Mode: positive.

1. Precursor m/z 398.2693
High (above 20% of base peak): 349.217 [C24H29O2+ loss of CH7NO]
Mid (5-20%): 398.269 [C25H36NO3+ (precursor)], 119.086 [C9H11+]
Low (below 5%): 105.070 [C8H9+], 91.054
Call: The ion is C25H36NO3+. RT 1121 s.

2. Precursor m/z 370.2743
High (above 20% of base peak): 335.237 [C24H31O+ loss of H2O + NH3]
Mid (5-20%): 233.133, 261.164, 131.086 [C10H11+]
Low (below 5%): 248.155, 321.186, 119.086, 247.149, 352.321, 219.116, 246.142, 291.212, 159.117, 105.070, 232.124, 216.093, 289.158
Call: The ion is C24H36NO2+. RT 1123 s.

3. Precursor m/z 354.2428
High (above 20% of base peak): 159.117 [C12H15+], 161.096 [C11H13O+], 119.086 [C9H11+], 105.070 [C8H9+], 354.243 [C23H32NO2+ (precursor)], 131.086 [C10H11+]
Mid (5-20%): 143.086 [C11H11+], 91.055 [C7H7+], 189.128 [C13H17O+], 128.062, 133.101 [C10H13+], 145.101 [C11H13+]
Low (below 5%): 337.216, 117.070, 55.018, 147.117, 293.190, 130.078
Call: Ion C23H32NO2+, likely [M+NH4]+ of C23H28O2; structure open. RT 1137 s.

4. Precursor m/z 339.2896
High (above 20% of base peak): 321.281 [C21H37O2+ loss of H2O], 69.070 [C5H9+], 322.319, 339.291 [C21H39O3+ (precursor)], 109.102 [C8H13+], 95.086 [C7H11+], 55.055 [C4H7+], 81.070 [C6H9+], 83.086 [C6H11+], 57.070 [C4H9+], 304.308, 67.054 [C5H7+]
Mid (5-20%): 151.148 [C11H19+], 303.269 [C21H35O+ loss of 2 H2O], 111.081 [C7H11O+], 107.086 [C8H11+], 97.101 [C7H13+], 285.259 [C21H33+ loss of 3 H2O]
Call: The ion is C21H39O3+. RT 1143 s.

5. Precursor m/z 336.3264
High (above 20% of base peak): 336.327 [C22H42NO+ (precursor)], 319.300 [C22H39O+ loss of NH3], 81.070 [C6H9+], 301.289 [C22H37+ loss of H2O + NH3], 55.055 [C4H7+], 67.055 [C5H7+], 69.070 [C5H9+], 95.086 [C7H11+]
Mid (5-20%): 83.086 [C6H11+], 109.102 [C8H13+], 97.101 [C7H13+], 121.101 [C9H13+], 93.070 [C7H9+], 111.117 [C8H15+], 133.101 [C10H13+], 147.116 [C11H15+], 79.054 [C6H7+], 57.070 [C4H9+]
Call: The ion is C22H42NO+. RT 1156 s.

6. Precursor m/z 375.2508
High (above 20% of base peak): 375.251 [C21H36NaO4+ (precursor)], 357.241 [C21H34NaO3+ loss of H2O]
Low (below 5%): 242.203, 309.713, 68.969, 154.196
Call: The ion is C21H36NaO4+. RT 1157 s.
Possible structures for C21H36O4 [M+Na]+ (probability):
CCCCCC(C)(O)C=CC1CCC(=O)C1CCCCCCC(=O)O: 28%
none of these: 72%

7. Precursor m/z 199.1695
High (above 20% of base peak): 69.070 [C5H9+], 111.117 [C8H15+ loss of C4H8O2]
Mid (5-20%): 55.055 [C4H7+], 158.154, 74.097
Low (below 5%): 83.086
Call: The ion is C12H23O2+. RT 1159 s.
Possible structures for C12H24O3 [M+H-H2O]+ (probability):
CC(C)C(=O)OCC(C)(C)C(O)C(C)C: 16%
none of these: 84%

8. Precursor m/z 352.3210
High (above 20% of base peak): 335.295 [C22H39O2+ loss of NH3], 352.322 [C22H42NO2+ (precursor)], 81.070 [C6H9+], 95.086 [C7H11+], 67.055 [C5H7+]
Mid (5-20%): 57.070 [C4H9+], 109.101 [C8H13+], 55.055 [C4H7+], 317.285 [C22H37O+ loss of H2O + NH3], 123.117 [C9H15+], 79.054 [C6H7+]
Low (below 5%): 69.070 [C5H9+], 311.258, 83.086, 50.982, 52.915
Call: The ion is C22H42NO2+. RT 1165 s.

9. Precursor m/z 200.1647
High (above 20% of base peak): 81.070 [C6H9+], 95.086 [C7H11+], 147.117 [C11H15+ loss of 2 H2O + NH3], 85.065 [C5H9O+], 67.055 [C5H7+], 165.128 [C11H17O+ loss of H2O + NH3], 183.138 [C11H19O2+ loss of NH3], 69.070 [C5H9+], 200.165 [C11H22NO2+ (precursor)]
Mid (5-20%): 71.049 [C4H7O+], 55.055 [C4H7+], 123.117 [C9H15+ loss of C2H7NO2], 137.132 [C10H17+ loss of CH5NO2], 79.054 [C6H7+], 105.070 [C8H9+ loss of C3H13NO2], 91.054 [C7H7+], 99.081 [C6H11O+], 119.086 [C9H11+ loss of C2H11NO2]
Call: The ion is C11H22NO2+. RT 1176 s.

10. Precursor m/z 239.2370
High (above 20% of base peak): 57.070 [C4H9+], 71.086 [C5H11+], 95.086 [C7H11+], 67.054 [C5H7+], 81.070 [C6H9+], 85.101 [C6H13+], 109.101 [C8H13+], 83.086 [C6H11+]
Mid (5-20%): 69.070 [C5H9+], 55.055 [C4H7+], 97.101 [C7H13+], 123.117 [C9H15+]
Low (below 5%): 96.954, 152.163, 108.855, 61.955
Call: The ion is C16H31O+. RT 1191 s.

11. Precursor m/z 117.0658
High (above 20% of base peak): 75.055 [C2H7N2O+ loss of C2H2O], 76.039 [C2H6NO2+ loss of C2H3N]
Mid (5-20%): 59.061 [C2H7N2+ loss of C2H2O2], 58.029 [C2H4NO+ loss of C2H5NO]
Low (below 5%): 60.045 [C2H6NO+ loss of C2H3NO], 112.944
Call: Ion C4H9N2O2+, likely [M+H]+ of C4H8N2O2; structure open. RT 1206 s.
Possible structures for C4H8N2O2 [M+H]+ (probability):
N-[(Z)-methoxyiminomethyl]acetamide, CON=CNC(C)=O: 8%
CC(=O)NNC(C)=O: 7%
methyl N'-acetylcarbamimidate, COC(N)=NC(C)=O: 5%
none of these: 80%

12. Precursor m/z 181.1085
High (above 20% of base peak): 99.056 [C4H7N2O+ loss of C4H6N2], 116.972, 139.988, 181.109 [C8H13N4O+ (precursor)], 58.029 [C2H4NO+], 140.082 [C6H10N3O+ loss of C2H3N], 57.935
Mid (5-20%): 57.045 [C2H5N2+]
Low (below 5%): 122.071 [C6H8N3+ loss of C2H5NO], 70.065 [C4H8N+], 98.962, 123.080, 109.040 [C5H5N2O+ loss of C3H8N2], 110.072, 138.066, 148.962, 97.076, 164.118
Call: The ion is C8H13N4O+. This ion alone may not settle the call. RT 1208 s.

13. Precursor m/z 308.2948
High (above 20% of base peak): 308.295 [C20H38NO+ (precursor)], 291.268 [C20H35O+ loss of NH3], 69.070 [C5H9+], 81.070 [C6H9+], 55.055 [C4H7+], 273.257 [C20H33+ loss of H2O + NH3], 95.086 [C7H11+], 67.055 [C5H7+]
Mid (5-20%): 83.086 [C6H11+], 109.102 [C8H13+], 97.101 [C7H13+], 121.101 [C9H13+], 220.745, 57.070 [C4H9+], 79.054 [C6H7+]
Low (below 5%): 217.198, 114.091 [C6H12NO+], 161.045
Call: The ion is C20H38NO+. RT 1213 s.

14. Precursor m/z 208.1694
High (above 20% of base peak): 173.133 [C13H17+ loss of H2O + NH3], 81.070 [C6H9+], 191.143 [C13H19O+ loss of NH3], 95.086 [C7H11+], 208.170 [C13H22NO+ (precursor)], 67.055 [C5H7+], 107.086 [C8H11+], 131.086 [C10H11+ loss of C3H11NO], 93.070 [C7H9+], 79.054 [C6H7+]
Mid (5-20%): 149.133 [C11H17+ loss of C2H5NO], 147.117 [C11H15+ loss of C2H7NO], 163.148 [C12H19+ loss of CH3NO], 105.070 [C8H9+], 91.055 [C7H7+], 55.055 [C4H7+], 69.070 [C5H9+], 109.101 [C8H13+ loss of C5H9NO]
Call: The ion is C13H22NO+. RT 1217 s.

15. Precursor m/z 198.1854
High (above 20% of base peak): 198.185 [C12H24NO+ (precursor)], 181.159 [C12H21O+ loss of NH3], 91.054 [C7H7+], 163.148 [C12H19+ loss of H2O + NH3], 83.086 [C6H11+], 55.055 [C4H7+], 69.070 [C5H9+], 57.070 [C4H9+]
Mid (5-20%): 97.101 [C7H13+], 81.070 [C6H9+], 111.081 [C7H11O+ loss of C5H13N], 97.065 [C6H9O+], 114.091 [C6H12NO+ loss of C6H12], 107.085 [C8H11+ loss of C4H13NO], 79.055 [C6H7+], 100.076 [C5H10NO+ loss of C7H14], 142.124 [C8H16NO+ loss of C4H8], 67.055 [C5H7+]
Call: The ion is C12H24NO+. RT 1217 s.
Possible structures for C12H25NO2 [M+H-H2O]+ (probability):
3-hydroxydodecanamide, CCCCCCCCCC(O)CC(N)=O: 7%
CCCCCCC(O)CCCCC(N)=O (in silico): 3%
none of these: 90%

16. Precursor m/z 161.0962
High (above 20% of base peak): 161.096 [C11H13O+ (precursor)], 105.070 [C8H9+ loss of C3H4O]
Mid (5-20%): 133.101 [C10H13+ loss of CO], 146.073 [C10H10O+•], 121.064 [C8H9O+ loss of C3H4]
Call: The ion is C11H13O+. RT 1226 s.
Possible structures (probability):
2,8-dimethyl-3,4-dihydro-2H-chromen-4-ol, Cc1cccc2c1OC(C)CC2O as [M+H-H2O]+: 4%
2,6-dimethyl-2H-chromene, Cc1ccc2c(c1)C=CC(C)O2 as [M+H]+: 3%
2,7-dimethyl-2H-chromene, Cc1ccc2c(c1)OC(C)C=C2 as [M+H]+: 3%
Cc1ccc2c(c1)C(O)C(C)CO2 as [M+H-H2O]+ (in silico): 3%
none of these: 87%

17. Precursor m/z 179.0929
High (above 20% of base peak): 56.014 [C2H2NO+], 179.093 [C8H11N4O+ (precursor)], 97.040 [C4H5N2O+ loss of C4H6N2], 137.082 [C6H9N4+ loss of C2H2O], 92.058
Mid (5-20%): 97.076 [C5H9N2+ loss of C3H2N2O], 138.103, 95.061 [C5H7N2+ loss of C3H4N2O], 58.066 [C3H8N+], 138.066 [C6H8N3O+ loss of C2H3N], 124.087 [C6H10N3+ loss of C2HNO], 91.054, 120.053, 136.087 [C7H10N3+ loss of HNCO], 68.050 [C4H6N+], 164.040, 82.065 [C5H8N+ loss of C3H3N3O], 119.050
Call: The ion is C8H11N4O+. RT 1239 s.

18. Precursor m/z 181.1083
High (above 20% of base peak): 99.055 [C4H7N2O+ loss of C4H6N2], 116.972, 181.109 [C8H13N4O+ (precursor)], 139.988, 58.029 [C2H4NO+]
Mid (5-20%): 140.082 [C6H10N3O+ loss of C2H3N], 57.935
Call: The ion is C8H13N4O+. This ion alone may not settle the call. RT 1251 s.

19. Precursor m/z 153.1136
High (above 20% of base peak): 153.114 [C7H13N4+ (precursor)], 112.087 [C5H10N3+ loss of C2H3N], 89.002, 70.065 [C4H8N+ loss of C3H5N3], 111.092 [C6H11N2+ loss of CH2N2], 110.072 [C5H8N3+ loss of C2H5N]
Mid (5-20%): 95.061 [C5H7N2+ loss of C2H6N2], 136.087 [C7H10N3+ loss of NH3], 98.007, 85.076 [C4H9N2+ loss of C3H4N2], 112.018, 69.045 [C3H5N2+ loss of C4H8N2], 68.050 [C4H6N+ loss of C3H7N3], 111.080, 109.076 [C6H9N2+ loss of CH4N2], 117.960, 71.061 [C3H7N2+ loss of C4H6N2], 72.081 [C4H10N+ loss of C3H3N3]
Call: The ion is C7H13N4+. RT 1264 s.

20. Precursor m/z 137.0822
High (above 20% of base peak): 137.082 [C6H9N4+ (precursor)], 55.042, 96.056 [C4H6N3+ loss of C2H3N], 95.060 [C5H7N2+ loss of CH2N2], 110.072 [C5H8N3+ loss of HCN], 97.064, 54.034 [C3H4N+ loss of C3H5N3], 69.045 [C3H5N2+ loss of C3H4N2]
Mid (5-20%): 68.050 [C4H6N+ loss of C2H3N3], 83.060 [C4H7N2+ loss of C2H2N2], 81.045 [C4H5N2+ loss of C2H4N2]
Low (below 5%): 84.056 [C3H6N3+ loss of C3H3N], 122.072, 67.030 [C3H3N2+ loss of C3H6N2], 79.029 [C4H3N2+ loss of C2H6N2], 121.157, 125.068, 67.055
Call: The ion is C6H9N4+. RT 1292 s.

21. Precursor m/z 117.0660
High (above 20% of base peak): 75.056 [C2H7N2O+ loss of C2H2O], 76.040 [C2H6NO2+ loss of C2H3N]
Mid (5-20%): 59.061 [C2H7N2+ loss of C2H2O2], 57.045 [C2H5N2+ loss of C2H4O2], 58.029 [C2H4NO+ loss of C2H5NO], 85.040 [C3H5N2O+ loss of CH4O], 60.045 [C2H6NO+ loss of C2H3NO], 117.066 [C4H9N2O2+ (precursor)], 72.045 [C3H6NO+ loss of CH3NO]
Low (below 5%): 58.066 [C3H8N+ loss of CHNO2], 59.037, 76.076, 100.076
Call: Ion C4H9N2O2+, likely [M+H]+ of C4H8N2O2; structure open. RT 1295 s.
Possible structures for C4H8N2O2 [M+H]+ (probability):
N-[(Z)-methoxyiminomethyl]acetamide, CON=CNC(C)=O: 8%
CC(=O)NNC(C)=O: 7%
methyl N'-acetylcarbamimidate, COC(N)=NC(C)=O: 5%
none of these: 80%

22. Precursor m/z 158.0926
High (above 20% of base peak): 87.055 [C3H7N2O+ loss of C3H5NO], 158.097, 102.092 [C5H12NO+ loss of CN2O]
Mid (5-20%): 59.061 [C2H7N2+ loss of C4H5NO2], 117.087, 75.035, 96.073, 137.973, 56.069
Call: The ion is C6H12N3O2+. RT 1295 s.

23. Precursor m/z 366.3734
High (above 20% of base peak): 366.374 [C24H48NO+ (precursor)], 349.346 [C24H45O+ loss of NH3]
Mid (5-20%): 57.070 [C4H9+], 69.070 [C5H9+], 55.055 [C4H7+], 331.336 [C24H43+ loss of H2O + NH3]
Low (below 5%): 81.070 [C6H9+], 83.086 [C6H11+], 71.086 [C5H11+], 185.020, 97.101 [C7H13+], 79.055 [C6H7+], 95.085 [C7H11+]
Call: The ion is C24H48NO+. RT 1312 s.

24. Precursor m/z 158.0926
High (above 20% of base peak): 87.055 [C3H7N2O+ loss of C3H5NO]
Mid (5-20%): 102.092 [C5H12NO+ loss of CN2O], 59.061 [C2H7N2+ loss of C4H5NO2], 57.070 [C4H9+]
Call: The ion is C6H12N3O2+. RT 1326 s.

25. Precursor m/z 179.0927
High (above 20% of base peak): 56.014 [C2H2NO+], 97.040 [C4H5N2O+ loss of C4H6N2], 179.093 [C8H11N4O+ (precursor)], 137.082 [C6H9N4+ loss of C2H2O]
Mid (5-20%): 138.067 [C6H8N3O+ loss of C2H3N], 138.103, 124.087 [C6H10N3+ loss of C2HNO], 95.061 [C5H7N2+ loss of C3H4N2O], 120.053, 68.050 [C4H6N+], 58.066 [C3H8N+], 92.058, 162.103, 110.072 [C5H8N3+ loss of C3H3NO]
Low (below 5%): 136.087 [C7H10N3+ loss of HNCO], 97.076 [C5H9N2+ loss of C3H2N2O], 91.055, 164.040
Call: The ion is C8H11N4O+. RT 1326 s.

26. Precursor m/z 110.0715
High (above 20% of base peak): 110.072 [C5H8N3+ (precursor)]
Mid (5-20%): 69.045 [C3H5N2+ loss of C2H3N], 68.050 [C4H6N+ loss of CH2N2], 87.004, 83.061 [C4H7N2+ loss of HCN]
Low (below 5%): 93.045 [C5H5N2+ loss of NH3], 77.999, 96.009, 67.029 [C3H3N2+ loss of C2H5N], 56.050 [C3H6N+ loss of C2H2N2]
Call: The ion is C5H8N3+. RT 1332 s.

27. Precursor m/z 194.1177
High (above 20% of base peak): 194.118 [C11H16NO2+ (precursor)], 135.044 [C8H7O2+ loss of C3H9N], 107.049 [C7H7O+ loss of C4H9NO]
Mid (5-20%): 58.066 [C3H8N+], 111.969, 147.975, 130.017, 129.980, 170.991, 170.974, 111.985
Low (below 5%): 88.953, 70.942, 141.971, 82.933, 118.955, 152.995, 102.022
Call: Ion C11H16NO2+, likely [M+H]+ of C11H15NO2; structure open. RT 1450 s.
Possible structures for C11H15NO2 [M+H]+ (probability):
Butyl 4-aminobenzoate, CCCCOC(=O)c1ccc(N)cc1: 7%
pentyl pyridine-4-carboxylate, CCCCCOC(=O)c1ccncc1: 4%
none of these: 89%

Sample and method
Source: Camellia sinensis
Acquired on: Thermo Q-Exactive Focus
Material: dark tea leaves
Title: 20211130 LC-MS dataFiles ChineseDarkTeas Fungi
